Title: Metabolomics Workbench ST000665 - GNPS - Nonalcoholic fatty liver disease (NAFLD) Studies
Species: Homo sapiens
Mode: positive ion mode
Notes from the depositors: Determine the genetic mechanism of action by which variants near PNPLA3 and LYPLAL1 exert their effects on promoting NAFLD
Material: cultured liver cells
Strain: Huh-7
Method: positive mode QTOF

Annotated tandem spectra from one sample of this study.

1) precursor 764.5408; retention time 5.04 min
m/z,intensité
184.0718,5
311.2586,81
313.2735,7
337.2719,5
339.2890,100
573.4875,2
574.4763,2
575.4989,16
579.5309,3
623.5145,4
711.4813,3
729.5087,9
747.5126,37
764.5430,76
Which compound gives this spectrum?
Ion formula probably C40H79NO10P+.
Annotated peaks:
  311.2586 C19H35O3+
  313.2735 C19H37O3+
  337.2719 C21H37O3+
  339.2890 C21H39O3+
  623.5145 C38H72O4P+
  729.5087 C40H74O9P+
  764.5430 C40H79NO10P+ precursor

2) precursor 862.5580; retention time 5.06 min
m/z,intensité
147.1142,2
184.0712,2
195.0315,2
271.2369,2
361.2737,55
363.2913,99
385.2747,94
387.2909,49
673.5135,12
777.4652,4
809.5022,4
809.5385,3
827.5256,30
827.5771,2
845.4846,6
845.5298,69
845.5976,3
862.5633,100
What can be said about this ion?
Likely formula C48H77O10P ([M+NH4]+, ion C48H81NO10P+).
Annotated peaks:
  361.2737 C23H37O3+
  363.2913 C23H39O3+
  385.2747 C25H37O3+
  387.2909 C25H39O3+
  827.5256 C48H76O9P+
  845.5298 C48H78O10P+
  862.5633 C48H81NO10P+ precursor

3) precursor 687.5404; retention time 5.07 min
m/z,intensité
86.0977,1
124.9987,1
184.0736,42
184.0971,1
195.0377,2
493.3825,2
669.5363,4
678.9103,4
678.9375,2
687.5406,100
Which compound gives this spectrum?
Level 3: SM 33:2;O2 | C38H75N2O6P | [M+H]+.
Annotated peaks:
  184.0736 C5H15NO4P+
  669.5363 C38H74N2O5P+
  687.5406 C38H76N2O6P+ precursor

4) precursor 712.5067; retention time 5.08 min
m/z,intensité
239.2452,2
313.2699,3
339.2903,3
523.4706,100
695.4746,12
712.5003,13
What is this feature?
Level 3: PG 30:0 | C36H71O10P | [M+NH4]+.
Annotated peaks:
  523.4706 C33H63O4+

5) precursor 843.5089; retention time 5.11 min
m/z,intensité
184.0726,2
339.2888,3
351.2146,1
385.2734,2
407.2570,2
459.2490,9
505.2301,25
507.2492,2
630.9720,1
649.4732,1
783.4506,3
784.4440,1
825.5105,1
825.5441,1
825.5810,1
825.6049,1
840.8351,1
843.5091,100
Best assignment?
Likely formula C46H77O10P ([M+Na]+, ion C46H77NaO10P+).
Annotated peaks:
  505.2301 C25H39NaO7P+
  843.5091 C46H77NaO10P+ precursor

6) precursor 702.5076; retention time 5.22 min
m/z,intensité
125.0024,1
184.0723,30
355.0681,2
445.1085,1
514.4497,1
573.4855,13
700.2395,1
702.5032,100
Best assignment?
phosphatidylcholine; PC 30:2; C38H72NO8P; [M+H]+.
Annotated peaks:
  184.0723 C9H12O4+•
  573.4855 C37H65O4+
  702.5032 C38H73NO8P+ precursor

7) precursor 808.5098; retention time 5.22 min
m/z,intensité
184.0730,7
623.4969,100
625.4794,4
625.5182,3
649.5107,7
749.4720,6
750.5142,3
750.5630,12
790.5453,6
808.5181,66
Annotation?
Ion formula C44H75NO10P+; adduct and structure open.
Annotated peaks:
  184.0730 C5H15NO4P+
  749.4720 C42H70O9P+
  808.5181 C44H75NO10P+ precursor

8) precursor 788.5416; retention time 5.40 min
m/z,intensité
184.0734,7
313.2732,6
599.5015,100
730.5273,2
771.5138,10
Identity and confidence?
PG 36:4, C42H75O10P, [M+NH4]+; phosphatidylglycerol (or its isomer BMP) by its class-specific fragments.
Annotated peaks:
  313.2732 C19H37O3+
  599.5015 C39H67O4+
  771.5138 C42H76O10P+

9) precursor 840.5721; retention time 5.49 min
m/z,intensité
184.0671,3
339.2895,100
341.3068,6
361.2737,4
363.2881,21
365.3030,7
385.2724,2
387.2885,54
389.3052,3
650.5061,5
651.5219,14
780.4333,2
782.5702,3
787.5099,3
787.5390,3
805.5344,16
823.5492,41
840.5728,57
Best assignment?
Likely formula C46H79O10P ([M+NH4]+, ion C46H83NO10P+).
Annotated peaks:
  339.2895 C21H39O3+
  341.3068 C21H41O3+
  361.2737 C23H37O3+
  363.2881 C23H39O3+
  365.3030 C23H41O3+
  387.2885 C25H39O3+
  651.5219 C39H71O7+
  805.5344 C46H78O9P+
  823.5492 C46H80O10P+
  840.5728 C46H83NO10P+ precursor

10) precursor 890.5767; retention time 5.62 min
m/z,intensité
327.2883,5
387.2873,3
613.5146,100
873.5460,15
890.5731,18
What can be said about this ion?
PI 37:4, C46H81O13P, [M+NH4]+; phosphatidylinositol by its class-specific fragments.
Annotated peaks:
  327.2883 C20H39O3+
  873.5460 C46H82O13P+
  890.5731 C46H85NO13P+ precursor

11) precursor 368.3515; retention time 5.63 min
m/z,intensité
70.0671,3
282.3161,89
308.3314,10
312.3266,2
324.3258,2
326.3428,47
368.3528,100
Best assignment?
Ion formula C23H46NO2+; adduct and structure open.
Annotated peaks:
  282.3161 C19H40N+
  308.3314 C21H42N+
  326.3428 C21H44NO+
  368.3528 C23H46NO2+ precursor

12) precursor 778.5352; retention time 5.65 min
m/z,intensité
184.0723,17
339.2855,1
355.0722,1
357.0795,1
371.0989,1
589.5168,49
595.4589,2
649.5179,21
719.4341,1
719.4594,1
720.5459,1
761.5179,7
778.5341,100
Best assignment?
Ion formula C44H77NO8P+; adduct and structure open. Likely class: Glycerophospholipids.
Annotated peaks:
  184.0723 C9H12O4+•
  589.5168 C38H69O4+
  778.5341 C44H77NO8P+ precursor

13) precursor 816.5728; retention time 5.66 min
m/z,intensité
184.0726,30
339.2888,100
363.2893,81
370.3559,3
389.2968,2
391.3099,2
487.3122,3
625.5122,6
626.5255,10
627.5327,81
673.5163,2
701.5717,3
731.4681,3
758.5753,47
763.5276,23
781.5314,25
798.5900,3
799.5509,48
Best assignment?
Ion formula C44H83NO10P+; adduct and structure open.
Annotated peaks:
  184.0726 C5H15NO4P+
  339.2888 C21H39O3+
  363.2893 C23H39O3+
  626.5255 C37H73NO4P+
  627.5327 C41H71O4+
  763.5276 C44H76O8P+
  799.5509 C44H80O10P+

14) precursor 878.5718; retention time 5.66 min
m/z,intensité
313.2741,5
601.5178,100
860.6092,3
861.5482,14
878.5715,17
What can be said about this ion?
[M+NH4]+ of PI 36:3, C45H81O13P (rule-based lipid annotation).
Annotated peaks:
  313.2741 C19H37O3+
  601.5178 C39H69O4+
  861.5482 C45H82O13P+
  878.5715 C45H85NO13P+ precursor

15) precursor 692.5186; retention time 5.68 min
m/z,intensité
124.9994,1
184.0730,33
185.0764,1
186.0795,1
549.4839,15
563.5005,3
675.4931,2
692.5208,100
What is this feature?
Lipid: PC 29:0 (C37H74NO8P, [M+H]+).
Annotated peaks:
  184.0730 C5H15NO4P+
  563.5005 C36H67O4+
  675.4931 C37H72O8P+
  692.5208 C37H75NO8P+ precursor

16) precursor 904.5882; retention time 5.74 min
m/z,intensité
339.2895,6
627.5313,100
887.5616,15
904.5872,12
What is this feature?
Likely formula C47H83O13P ([M+NH4]+, ion C47H87NO13P+).
Annotated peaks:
  339.2895 C21H39O3+
  627.5313 C41H71O4+
  887.5616 C47H84O13P+
  904.5872 C47H87NO13P+ precursor

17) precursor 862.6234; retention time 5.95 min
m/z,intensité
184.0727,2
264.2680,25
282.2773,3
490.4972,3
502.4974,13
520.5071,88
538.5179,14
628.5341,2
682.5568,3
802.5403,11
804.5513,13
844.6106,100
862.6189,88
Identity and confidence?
C46H88NO13+ fits the precursor and fragments; [M+H]+ of C46H87NO13. Structure not assigned.
Annotated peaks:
  264.2680 C18H34N+
  502.4974 C34H64NO+
  520.5071 C34H66NO2+
  538.5179 C34H68NO3+
  802.5403 C43H78O13+•
  804.5513 C42H78NO13+
  844.6106 C46H86NO12+
  862.6189 C46H88NO13+ precursor

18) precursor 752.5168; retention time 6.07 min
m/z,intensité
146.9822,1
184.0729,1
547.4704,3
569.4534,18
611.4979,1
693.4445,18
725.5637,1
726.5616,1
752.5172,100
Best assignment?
Ion formula C40H76NNaO8P+; adduct and structure open.
Annotated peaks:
  146.9822 C2H5NaO4P+
  611.4979 C38H68NaO4+
  693.4445 C37H67NaO8P+
  752.5172 C40H76NNaO8P+ precursor

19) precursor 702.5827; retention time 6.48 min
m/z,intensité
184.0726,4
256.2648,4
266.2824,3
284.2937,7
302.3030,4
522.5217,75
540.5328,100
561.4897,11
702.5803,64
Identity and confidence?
C40H79NO8, [M+H]+: HexCer 34:0;O2 or an isomer (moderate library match).
Annotated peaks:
  256.2648 C16H34NO+
  284.2937 C18H38NO+
  522.5217 C34H68NO2+
  540.5328 C34H70NO3+
  702.5803 C40H80NO8+ precursor

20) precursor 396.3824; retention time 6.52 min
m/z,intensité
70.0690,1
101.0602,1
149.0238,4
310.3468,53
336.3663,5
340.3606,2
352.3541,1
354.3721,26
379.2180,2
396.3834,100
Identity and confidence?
Ion formula C25H50NO2+; adduct and structure open.
Annotated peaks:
  310.3468 C21H44N+
  354.3721 C23H48NO+
  396.3834 C25H50NO2+ precursor

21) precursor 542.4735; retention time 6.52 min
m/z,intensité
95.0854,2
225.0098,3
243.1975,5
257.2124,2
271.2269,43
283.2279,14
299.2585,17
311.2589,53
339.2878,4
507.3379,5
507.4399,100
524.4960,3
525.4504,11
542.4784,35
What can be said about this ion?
Lipid: DG 29:1 (C32H60O5, [M+NH4]+).
Annotated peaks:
  271.2269 C16H31O3+
  283.2279 C17H31O3+
  299.2585 C18H35O3+
  311.2589 C19H35O3+
  339.2878 C21H39O3+
  507.4399 C32H59O4+
  525.4504 C32H61O5+
  542.4784 C32H64NO5+ precursor

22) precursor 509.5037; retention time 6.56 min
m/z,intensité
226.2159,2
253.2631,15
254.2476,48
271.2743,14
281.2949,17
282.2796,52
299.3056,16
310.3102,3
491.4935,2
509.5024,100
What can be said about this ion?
Likely formula C32H64N2O2 ([M+H]+, ion C32H65N2O2+).
Ranked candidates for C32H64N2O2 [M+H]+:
  N-[2-(tetradecanoylamino)ethyl]hexadecanamide, CCCCCCCCCCCCCCCC(=O)NCCNC(=O)CCCCCCCCCCCCC, p=50%
  other, p=50%
Annotated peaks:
  253.2631 C16H33N2+
  254.2476 C16H32NO+
  271.2743 C16H35N2O+
  281.2949 C18H37N2+
  282.2796 C18H36NO+
  299.3056 C18H39N2O+
  310.3102 C20H40NO+
  509.5024 C32H65N2O2+ precursor

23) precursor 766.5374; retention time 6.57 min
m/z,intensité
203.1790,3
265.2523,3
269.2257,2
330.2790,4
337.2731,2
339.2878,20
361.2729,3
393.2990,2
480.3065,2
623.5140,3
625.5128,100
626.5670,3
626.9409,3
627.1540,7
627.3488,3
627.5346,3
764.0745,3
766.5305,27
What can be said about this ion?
Ion formula C43H77NO8P+; adduct and structure open.
Annotated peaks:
  330.2790 C22H36NO+
  339.2878 C21H39O3+
  766.5305 C43H77NO8P+ precursor

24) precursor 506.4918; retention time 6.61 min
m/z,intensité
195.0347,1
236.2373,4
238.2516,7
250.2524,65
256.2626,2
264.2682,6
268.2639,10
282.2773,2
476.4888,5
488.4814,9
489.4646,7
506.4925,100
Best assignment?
Ion formula C33H64NO2+; adduct and structure open. Likely class: Sphingolipids.
Annotated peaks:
  236.2373 C16H30N+
  238.2516 C16H32N+
  250.2524 C17H32N+
  264.2682 C18H34N+
  268.2639 C17H34NO+
  488.4814 C33H62NO+
  489.4646 C33H61O2+
  506.4925 C33H64NO2+ precursor

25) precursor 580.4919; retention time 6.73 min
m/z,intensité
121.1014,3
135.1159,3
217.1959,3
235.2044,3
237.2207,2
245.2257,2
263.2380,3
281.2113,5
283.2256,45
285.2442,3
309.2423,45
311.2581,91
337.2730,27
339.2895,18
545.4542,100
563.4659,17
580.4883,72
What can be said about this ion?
Lipid: DG 32:3 (C35H62O5, [M+NH4]+).
Annotated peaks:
  281.2113 C17H29O3+
  283.2256 C17H31O3+
  309.2423 C19H33O3+
  311.2581 C19H35O3+
  337.2730 C21H37O3+
  339.2895 C21H39O3+
  545.4542 C35H61O4+
  563.4659 C35H63O5+
  580.4883 C35H66NO5+ precursor

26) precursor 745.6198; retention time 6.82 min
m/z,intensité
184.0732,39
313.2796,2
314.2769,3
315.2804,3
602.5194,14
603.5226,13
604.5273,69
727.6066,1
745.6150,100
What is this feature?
Level 3: SM 37:1;O2 | C42H85N2O6P | [M+H]+.
Annotated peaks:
  184.0732 C5H15NO4P+
  603.5226 C34H72N2O4P+
  745.6150 C42H86N2O6P+ precursor

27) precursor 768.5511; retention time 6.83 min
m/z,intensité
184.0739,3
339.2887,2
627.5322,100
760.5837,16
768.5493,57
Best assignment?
Ion formula C43H79NO8P+; adduct and structure open.
Annotated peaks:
  627.5322 C41H71O4+
  768.5493 C43H79NO8P+ precursor

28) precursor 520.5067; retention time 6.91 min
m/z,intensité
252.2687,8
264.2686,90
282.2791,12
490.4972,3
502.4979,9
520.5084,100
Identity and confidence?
Ion formula C34H66NO2+; adduct and structure open.
Annotated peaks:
  252.2687 C17H34N+
  264.2686 C18H34N+
  282.2791 C18H36NO+
  502.4979 C34H64NO+
  520.5084 C34H66NO2+ precursor

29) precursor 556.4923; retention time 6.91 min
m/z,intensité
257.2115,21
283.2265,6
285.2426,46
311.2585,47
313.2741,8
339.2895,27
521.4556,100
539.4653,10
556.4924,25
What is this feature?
Fragments are those of a diacylglycerol. Mass fits DG 30:1, C33H62O5, as [M+NH4]+.
Annotated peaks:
  257.2115 C15H29O3+
  283.2265 C17H31O3+
  285.2426 C17H33O3+
  311.2585 C19H35O3+
  313.2741 C19H37O3+
  339.2895 C21H39O3+
  521.4556 C33H61O4+
  539.4653 C33H63O5+
  556.4924 C33H66NO5+ precursor
